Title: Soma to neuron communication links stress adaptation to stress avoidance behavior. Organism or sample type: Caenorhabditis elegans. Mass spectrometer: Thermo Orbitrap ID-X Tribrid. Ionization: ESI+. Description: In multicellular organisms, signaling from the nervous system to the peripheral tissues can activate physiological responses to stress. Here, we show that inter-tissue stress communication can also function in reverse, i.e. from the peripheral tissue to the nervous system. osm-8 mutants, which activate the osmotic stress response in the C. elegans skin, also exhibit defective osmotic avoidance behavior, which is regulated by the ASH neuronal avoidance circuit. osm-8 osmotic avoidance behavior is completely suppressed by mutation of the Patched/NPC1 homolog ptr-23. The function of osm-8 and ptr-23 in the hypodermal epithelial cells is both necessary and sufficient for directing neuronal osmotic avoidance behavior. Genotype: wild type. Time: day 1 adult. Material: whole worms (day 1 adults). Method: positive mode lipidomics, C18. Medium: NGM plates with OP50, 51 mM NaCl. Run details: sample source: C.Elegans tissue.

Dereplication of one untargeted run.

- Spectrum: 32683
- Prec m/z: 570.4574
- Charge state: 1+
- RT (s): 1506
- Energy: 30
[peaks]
89.0595 <88> C4H9O2+
133.0858 <100> C6H13O3+
165.9482 <7>
177.1123 <26> C8H17O4+
338.2302 <7>
367.3753 <6>
371.2286 <20>
503.2618 <7>
$$$$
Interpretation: Ion C29H64NO9+, likely [M+NH4]+ of C29H60O9; structure open. Likely class: Organooxygen compounds.
Ranked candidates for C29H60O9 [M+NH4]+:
0.26 CCCCCCCCCCCC(C)OCCOCCOCCOCCOCCOCCOCCOCCO
0.14 CCCCCCCCCCCCCOCCOCCOCCOCCOCCOCCOCCOCCO
0.04 CCCCCCCCCCC(CC)OCCOCCOCCOCCOCCOCCOCCOCCO (in silico)
0.03 CCCCCCC(CCCCCC)OCCOCCOCCOCCOCCOCCOCCOCCO (in silico)
0.53 other

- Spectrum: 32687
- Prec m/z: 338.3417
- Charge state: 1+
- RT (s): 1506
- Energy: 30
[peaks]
162.8618 <21>
256.2632 <61> C16H34NO+ (loss of C6H10)
318.6880 <22>
338.3424 <100> precursor
$$$$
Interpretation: Composition C22H44NO+; not identified further.

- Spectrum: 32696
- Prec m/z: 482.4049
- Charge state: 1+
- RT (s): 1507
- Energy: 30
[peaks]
89.0595 <100>
133.0858 <83>
177.1125 <31>
217.1426 <13> C11H21O4+
283.1756 <66> C12H27O7+ (loss of C13H29N)
285.7646 <11>
410.1263 <12>
468.4984 <13>
$$$$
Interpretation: Ion C25H56NO7+, likely [M+NH4]+ of C25H52O7; structure open. Likely class: Organooxygen compounds.
Ranked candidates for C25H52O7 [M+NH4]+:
0.28 CCCCCCCCCCCCCOCCOCCOCCOCCOCCOCCO
0.06 CCCCCCCCCCCC(C)OCCOCCOCCOCCOCCOCCO (in silico)
0.66 other

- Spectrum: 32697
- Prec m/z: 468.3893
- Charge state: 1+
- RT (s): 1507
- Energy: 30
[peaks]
65.0514 <18>
89.0596 <96>
133.0856 <100>
177.1136 <26>
283.1752 <42> C12H27O7+ (loss of C12H27N)
426.7242 <21>
$$$$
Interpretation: Composition C24H54NO7+; not identified further. Likely class: Organooxygen compounds.

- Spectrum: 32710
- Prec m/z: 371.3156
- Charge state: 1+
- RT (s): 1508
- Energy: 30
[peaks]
98.1215 <23>
111.0438 <41> C6H7O2+
129.0547 <100> C6H9O3+
147.0648 <28> C6H11O4+
$$$$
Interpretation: Composition C22H43O4+; not identified further.

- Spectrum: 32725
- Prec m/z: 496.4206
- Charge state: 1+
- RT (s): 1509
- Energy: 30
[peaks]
89.0597 <99>
133.0858 <100>
137.8823 <17>
177.1124 <37>
283.1740 <60> C12H27O7+
469.5167 <18>
$$$$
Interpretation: Ion C26H58NO7+, likely [M+NH4]+ of C26H54O7; structure open. Likely class: Organooxygen compounds.
Ranked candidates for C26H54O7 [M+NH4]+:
0.30 3,6,9,12,15,18-Hexaoxadotriacontan-1-ol, CCCCCCCCCCCCCCOCCOCCOCCOCCOCCOCCO
0.07 CCCCCCCCCCCCC(C)OCCOCCOCCOCCOCCOCCO (in silico)
0.63 other

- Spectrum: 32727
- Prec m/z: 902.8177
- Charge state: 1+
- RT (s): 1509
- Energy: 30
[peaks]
250.9193 <36>
402.3321 <36>
548.0187 <40>
589.5238 <50>
603.5366 <100>
617.5500 <65> C40H73O4+
736.6946 <39>
$$$$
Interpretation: [M+NH4]+ of TG 54:3, C57H104O6 (rule-based lipid annotation). Sum composition; the individual chains are not resolved.

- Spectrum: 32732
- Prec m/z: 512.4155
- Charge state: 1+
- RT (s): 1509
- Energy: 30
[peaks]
64.8901 <14>
89.0595 <100> C4H9O2+
133.0858 <100> C6H13O3+
177.1113 <30> C8H17O4+
253.7186 <14>
256.2624 <15> C16H34NO+
327.2026 <30>
$$$$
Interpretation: Ion C26H58NO8+, likely [M+NH4]+ of C26H54O8; structure open. Likely class: Organooxygen compounds.
Ranked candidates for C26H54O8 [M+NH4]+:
0.30 Dodecylheptaglycol, CCCCCCCCCCCCOCCOCCOCCOCCOCCOCCOCCO
0.05 CCCCCCCCCCC(C)OCCOCCOCCOCCOCCOCCOCCO (in silico)
0.65 other

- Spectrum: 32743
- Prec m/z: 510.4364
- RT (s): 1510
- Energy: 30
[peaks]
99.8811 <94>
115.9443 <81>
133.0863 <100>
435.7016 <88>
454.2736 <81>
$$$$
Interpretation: Unknown.

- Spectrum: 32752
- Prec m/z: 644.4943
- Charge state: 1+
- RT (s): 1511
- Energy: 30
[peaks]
87.0439 <6> C4H7O2+
88.1121 <3>
89.0596 <97> C4H9O2+
107.0702 <3>
131.0703 <4>
133.0857 <100> C6H13O3+
149.1171 <3>
175.0971 <3>
177.1120 <29> C8H17O4+
221.1388 <4> C10H21O5+
283.1748 <2>
459.2797 <10> C20H43O11+ (loss of C12H27N)
$$$$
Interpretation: Ion C32H70NO11+, likely [M+NH4]+ of C32H66O11; structure open. Likely class: Organooxygen compounds.
Ranked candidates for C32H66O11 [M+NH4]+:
0.37 CCCCCCCCCCCCOCCOCCOCCOCCOCCOCCOCCOCCOCCOCCO
0.06 CC(C)CC(C)CC(CC(C)C)OCCOCCOCCOCCOCCOCCOCCOCCOCCOCCO
0.04 CCCCCCCCCCC(C)OCCOCCOCCOCCOCCOCCOCCOCCOCCOCCO (in silico)
0.53 other

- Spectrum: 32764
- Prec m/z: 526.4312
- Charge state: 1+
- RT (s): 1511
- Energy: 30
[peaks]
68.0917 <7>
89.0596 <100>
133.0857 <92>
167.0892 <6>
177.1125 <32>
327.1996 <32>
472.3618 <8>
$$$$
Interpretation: Ion C27H60NO8+, likely [M+NH4]+ of C27H56O8; structure open. Likely class: Organooxygen compounds.
Ranked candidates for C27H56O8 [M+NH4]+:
0.19 CCCCCCCCCCCCCOCCOCCOCCOCCOCCOCCOCCO
0.10 CCCCCCCCCCCC(C)OCCOCCOCCOCCOCCOCCOCCO (in silico)
0.71 other

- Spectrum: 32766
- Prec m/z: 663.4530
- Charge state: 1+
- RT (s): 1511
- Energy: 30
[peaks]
139.8250 <4>
155.1930 <5>
242.7348 <5>
308.0878 <5>
383.1415 <7>
439.2019 <21> C26H32O4P+
495.2664 <100> C30H40O4P+ (loss of C12H24)
551.3284 <48> C34H48O4P+ (loss of C8H16)
552.3316 <5>
607.3895 <22> C38H56O4P+ (loss of C4H8)
663.4622 <14>
$$$$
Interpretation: Tris(2,4-di-tert-butylphenyl)phosphate, C42H63O4P, [M+H]+, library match (level 2). SMILES c1(OP(=O)(Oc2ccc(C(C)(C)C)cc2C(C)(C)C)Oc2ccc(C(C)(C)C)cc2C(C)(C)C)ccc(C(C)(C)C)cc1C(C)(C)C. (Organic phosphoric acids and derivatives)
